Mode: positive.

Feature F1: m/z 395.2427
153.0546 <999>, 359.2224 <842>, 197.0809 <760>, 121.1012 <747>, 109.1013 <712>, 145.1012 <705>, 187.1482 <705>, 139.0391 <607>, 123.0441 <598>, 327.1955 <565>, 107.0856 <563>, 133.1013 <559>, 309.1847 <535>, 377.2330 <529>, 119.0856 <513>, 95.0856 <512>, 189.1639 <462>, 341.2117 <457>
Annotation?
Composition C22H35O6+; not identified further. Retention 226 s.
Peaks: 377.2330 C22H33O5+ loss of H2O; 359.2224 C22H31O4+ loss of 2 H2O; 341.2117 C22H29O3+ loss of 3 H2O; 327.1955 C21H27O3+ loss of CH8O3; 309.1847 C21H25O2+ loss of CH10O4; 197.0809 C10H13O4+ loss of C12H22O2; 189.1639 C14H21+; 187.1482 C14H19+; 153.0546 C8H9O3+; 145.1012 C11H13+; 139.0391 C7H7O3+; 133.1013 C10H13+; 123.0441 C7H7O2+; 119.0856 C9H11+; 109.1013 C8H13+; 107.0856 C8H11+; 95.0856 C7H11+

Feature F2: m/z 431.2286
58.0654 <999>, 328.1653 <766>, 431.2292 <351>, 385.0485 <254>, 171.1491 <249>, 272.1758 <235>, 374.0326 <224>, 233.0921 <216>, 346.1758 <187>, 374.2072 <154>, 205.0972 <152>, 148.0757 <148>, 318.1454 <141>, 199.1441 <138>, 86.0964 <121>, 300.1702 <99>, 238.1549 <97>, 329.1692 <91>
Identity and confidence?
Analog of Tentoxin (CC(C)CC1NC(=O)C(C)N(C)C(=O)CNC(=O)C(=Cc2ccccc2)N(C)C1=O); mass difference +15.9949, +O. So [M+H]+ of C22H30N4O5. Treat the relationship as a lead only. Retention 230 s.
Peaks: 431.2292 C22H31N4O5+ precursor; 374.2072 C20H28N3O4+ loss of C2H3NO; 346.1758 C18H24N3O4+ loss of C4H7NO; 328.1653 C18H22N3O3+ loss of C4H9NO2; 318.1454 C16H20N3O4+ loss of C6H11NO; 300.1702 C17H22N3O2+ loss of C5H9NO3; 272.1758 C16H22N3O+ loss of C6H9NO4; 238.1549 C12H20N3O2+ loss of C10H11NO3; 233.0921 C12H13N2O3+ loss of C10H18N2O2; 205.0972 C11H13N2O2+; 199.1441 C10H19N2O2+; 171.1491 C9H19N2O+; 148.0757 C9H10NO+; 86.0964 C5H12N+; 58.0654 C3H8N+

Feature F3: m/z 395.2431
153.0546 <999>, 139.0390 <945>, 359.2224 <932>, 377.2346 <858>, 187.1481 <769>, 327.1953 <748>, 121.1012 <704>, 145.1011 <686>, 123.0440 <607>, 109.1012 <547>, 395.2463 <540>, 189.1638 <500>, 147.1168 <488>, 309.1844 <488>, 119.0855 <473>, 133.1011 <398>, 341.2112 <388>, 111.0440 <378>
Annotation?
Unassigned. Retention 253 s.

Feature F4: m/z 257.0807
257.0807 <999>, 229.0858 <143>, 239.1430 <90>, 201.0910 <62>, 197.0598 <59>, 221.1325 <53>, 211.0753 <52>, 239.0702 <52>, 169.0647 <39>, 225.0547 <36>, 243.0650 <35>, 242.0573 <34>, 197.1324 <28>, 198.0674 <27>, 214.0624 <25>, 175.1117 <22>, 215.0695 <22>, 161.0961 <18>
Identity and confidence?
Composition C15H13O4+; not identified further. May be an in-source fragment. Retention 230 s.
Peaks: 257.0807 C15H13O4+ precursor; 243.0650 C14H11O4+ loss of CH2; 242.0573 C14H10O4+•; 239.0702 C15H11O3+ loss of H2O; 229.0858 C14H13O3+ loss of CO; 225.0547 C14H9O3+ loss of CH4O; 215.0695 C13H11O3+ loss of C2H2O; 214.0624 C13H10O3+•; 211.0753 C14H11O2+ loss of CH2O2; 201.0910 C13H13O2+ loss of C2O2; 198.0674 C13H10O2+•; 197.0598 C13H9O2+ loss of C2H4O2; 169.0647 C12H9O+ loss of C3H4O3

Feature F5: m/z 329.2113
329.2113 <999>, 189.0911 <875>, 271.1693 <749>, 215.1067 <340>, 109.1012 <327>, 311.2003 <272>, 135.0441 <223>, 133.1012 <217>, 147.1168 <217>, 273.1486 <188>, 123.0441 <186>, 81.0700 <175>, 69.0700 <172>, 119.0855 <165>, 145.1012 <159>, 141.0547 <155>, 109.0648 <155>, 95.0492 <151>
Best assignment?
Composition C21H29O3+; not identified further. Class: Prenol lipids. Retention 223 s.
Peaks: 329.2113 C21H29O3+ precursor; 311.2003 C21H27O2+ loss of H2O; 273.1486 C17H21O3+ loss of C4H8; 271.1693 C18H23O2+ loss of C3H6O; 215.1067 C14H15O2+ loss of C7H14O; 189.0911 C12H13O2+ loss of C9H16O; 147.1168 C11H15+ loss of C10H14O3; 145.1012 C11H13+ loss of C10H16O3; 141.0547 C7H9O3+ loss of C14H20; 135.0441 C8H7O2+ loss of C13H22O; 133.1012 C10H13+ loss of C11H16O3; 123.0441 C7H7O2+; 119.0855 C9H11+; 109.1012 C8H13+; 109.0648 C7H9O+; 95.0492 C6H7O+; 81.0700 C6H9+; 69.0700 C5H9+

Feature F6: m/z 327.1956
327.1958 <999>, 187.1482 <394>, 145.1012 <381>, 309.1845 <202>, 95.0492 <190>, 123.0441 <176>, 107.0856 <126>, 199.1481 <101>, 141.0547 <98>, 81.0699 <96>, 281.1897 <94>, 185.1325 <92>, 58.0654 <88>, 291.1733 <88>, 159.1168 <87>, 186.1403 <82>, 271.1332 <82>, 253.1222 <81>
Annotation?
Composition C21H27O3+; not identified further. Retention 244 s.
Peaks: 327.1958 C21H27O3+ precursor; 309.1845 C21H25O2+ loss of H2O; 291.1733 C21H23O+ loss of 2 H2O; 281.1897 C20H25O+ loss of CH2O2; 271.1332 C17H19O3+ loss of C4H8; 253.1222 C17H17O2+ loss of C4H10O; 199.1481 C15H19+ loss of C6H8O3; 187.1482 C14H19+ loss of C7H8O3; 186.1403 C14H18+•; 185.1325 C14H17+ loss of C7H10O3; 159.1168 C12H15+ loss of C9H12O3; 145.1012 C11H13+ loss of C10H14O3; 141.0547 C7H9O3+ loss of C14H18; 123.0441 C7H7O2+; 107.0856 C8H11+; 95.0492 C6H7O+; 81.0699 C6H9+

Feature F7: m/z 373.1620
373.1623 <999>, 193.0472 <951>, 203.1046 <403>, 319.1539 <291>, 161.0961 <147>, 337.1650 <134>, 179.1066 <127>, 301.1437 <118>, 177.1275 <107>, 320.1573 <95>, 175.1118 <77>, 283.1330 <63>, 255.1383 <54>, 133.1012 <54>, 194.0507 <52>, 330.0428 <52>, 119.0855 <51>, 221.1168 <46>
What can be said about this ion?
Ion C19H26NaO6+, likely [M+Na]+ of C19H26O6; structure open. Retention 227 s.
Peaks: 373.1623 C19H26NaO6+ precursor; 337.1650 C18H25O6+ loss of CHNa; 319.1539 C18H23O5+ loss of CH3NaO; 301.1437 C18H21O4+ loss of CH5NaO2; 283.1330 C18H19O3+ loss of CH7NaO3; 255.1383 C17H19O2+ loss of C2H7NaO4; 221.1168 C13H17O3+ loss of C6H9NaO3; 203.1046 C11H16NaO2+ loss of C8H10O4; 193.0472 C8H10NaO4+ loss of C11H16O2; 179.1066 C11H15O2+ loss of C8H11NaO4; 177.1275 C12H17O+ loss of C7H9NaO5; 175.1118 C12H15O+ loss of C7H11NaO5; 161.0961 C11H13O+; 133.1012 C10H13+; 119.0855 C9H11+

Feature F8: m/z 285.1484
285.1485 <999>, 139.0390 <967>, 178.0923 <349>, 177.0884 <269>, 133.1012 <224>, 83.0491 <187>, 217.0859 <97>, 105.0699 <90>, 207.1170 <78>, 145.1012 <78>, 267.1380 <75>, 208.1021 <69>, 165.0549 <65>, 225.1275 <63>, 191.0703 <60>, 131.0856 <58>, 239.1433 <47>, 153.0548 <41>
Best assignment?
Composition C18H21O3+; not identified further. Retention 228 s.
Peaks: 285.1485 C18H21O3+ precursor; 267.1380 C18H19O2+ loss of H2O; 239.1433 C17H19O+ loss of CH2O2; 225.1275 C16H17O+ loss of C2H4O2; 217.0859 C13H13O3+ loss of C5H8; 207.1170 C16H15+ loss of C2H6O3; 191.0703 C11H11O3+ loss of C7H10; 165.0549 C9H9O3+ loss of C9H12; 153.0548 C8H9O3+ loss of C10H12; 145.1012 C11H13+ loss of C7H8O3; 139.0390 C7H7O3+ loss of C11H14; 133.1012 C10H13+ loss of C8H8O3; 131.0856 C10H11+ loss of C8H10O3; 105.0699 C8H9+ loss of C10H12O3; 83.0491 C5H7O+

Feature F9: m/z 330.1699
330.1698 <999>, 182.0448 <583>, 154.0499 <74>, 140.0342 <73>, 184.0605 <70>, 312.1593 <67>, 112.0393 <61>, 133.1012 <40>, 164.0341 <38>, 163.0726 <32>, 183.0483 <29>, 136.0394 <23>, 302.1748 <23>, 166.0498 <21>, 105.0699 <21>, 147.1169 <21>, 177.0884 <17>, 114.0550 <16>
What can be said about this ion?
Composition C19H24NO4+; not identified further. Retention 227 s.
Peaks: 330.1698 C19H24NO4+ precursor; 312.1593 C19H22NO3+ loss of H2O; 184.0605 C8H10NO4+ loss of C11H14; 182.0448 C8H8NO4+ loss of C11H16; 164.0341 C8H6NO3+ loss of C11H18O; 154.0499 C7H8NO3+ loss of C12H16O; 140.0342 C6H6NO3+ loss of C13H18O; 133.1012 C10H13+ loss of C9H11NO4; 112.0393 C5H6NO2+

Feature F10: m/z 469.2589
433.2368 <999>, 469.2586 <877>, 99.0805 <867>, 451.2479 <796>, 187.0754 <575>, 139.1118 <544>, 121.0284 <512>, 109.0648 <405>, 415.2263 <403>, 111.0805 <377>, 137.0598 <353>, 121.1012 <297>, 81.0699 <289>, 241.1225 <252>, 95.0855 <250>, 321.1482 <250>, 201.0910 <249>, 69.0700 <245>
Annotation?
Ion formula probably C28H37O6+. Retention 252 s.
Peaks: 469.2586 C28H37O6+ precursor; 451.2479 C28H35O5+ loss of H2O; 433.2368 C28H33O4+ loss of 2 H2O; 415.2263 C28H31O3+ loss of 3 H2O; 321.1482 C21H21O3+ loss of C7H16O3; 241.1225 C16H17O2+; 201.0910 C13H13O2+; 187.0754 C12H11O2+; 139.1118 C9H15O+; 137.0598 C8H9O2+; 121.0284 C7H5O2+; 111.0805 C7H11O+; 109.0648 C7H9O+; 99.0805 C6H11O+; 95.0855 C7H11+; 81.0699 C6H9+; 69.0700 C5H9+

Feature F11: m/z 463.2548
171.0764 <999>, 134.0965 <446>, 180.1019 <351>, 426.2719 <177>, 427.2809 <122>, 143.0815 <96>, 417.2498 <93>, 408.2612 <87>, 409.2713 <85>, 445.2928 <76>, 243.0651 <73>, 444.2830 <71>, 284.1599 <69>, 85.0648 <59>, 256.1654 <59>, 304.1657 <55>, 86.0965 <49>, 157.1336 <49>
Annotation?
Ion C23H35N4O6+, likely [M+H]+ of C23H34N4O6; structure open. Retention 252 s.
Peaks: 417.2498 C22H33N4O4+ loss of CH2O2; 304.1657 C16H22N3O3+ loss of C7H13NO3; 284.1599 C13H22N3O4+ loss of C10H13NO2; 256.1654 C12H22N3O3+; 243.0651 C14H11O4+; 180.1019 C10H14NO2+; 171.0764 C7H11N2O3+; 157.1336 C8H17N2O+; 143.0815 C6H11N2O2+; 134.0965 C9H12N+; 86.0965 C5H12N+; 85.0648 C5H9O+

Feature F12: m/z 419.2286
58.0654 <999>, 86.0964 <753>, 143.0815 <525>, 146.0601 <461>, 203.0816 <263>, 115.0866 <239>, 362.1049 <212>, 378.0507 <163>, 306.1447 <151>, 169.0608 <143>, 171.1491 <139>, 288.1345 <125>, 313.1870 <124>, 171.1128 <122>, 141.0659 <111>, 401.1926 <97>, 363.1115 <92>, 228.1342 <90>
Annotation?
Ion C21H31N4O5+, likely [M+H]+ of C21H30N4O5; structure open. Class: Carboxylic acids and derivatives. Retention 221 s.
Peaks: 313.1870 C14H25N4O4+ loss of C7H6O; 306.1447 C15H20N3O4+ loss of C6H11NO; 288.1345 C15H18N3O3+ loss of C6H13NO2; 228.1342 C10H18N3O3+ loss of C11H13NO2; 203.0816 C11H11N2O2+; 171.1491 C9H19N2O+; 171.1128 C8H15N2O2+; 169.0608 C7H9N2O3+; 146.0601 C9H8NO+; 143.0815 C6H11N2O2+; 141.0659 C6H9N2O2+; 115.0866 C5H11N2O+; 86.0964 C5H12N+; 58.0654 C3H8N+

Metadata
Source: Alternaria
Instrument: Q Exactive
Run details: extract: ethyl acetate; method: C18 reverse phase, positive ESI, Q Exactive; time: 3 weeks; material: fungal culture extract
Project: Chemical and Genetic Fungal Diversity
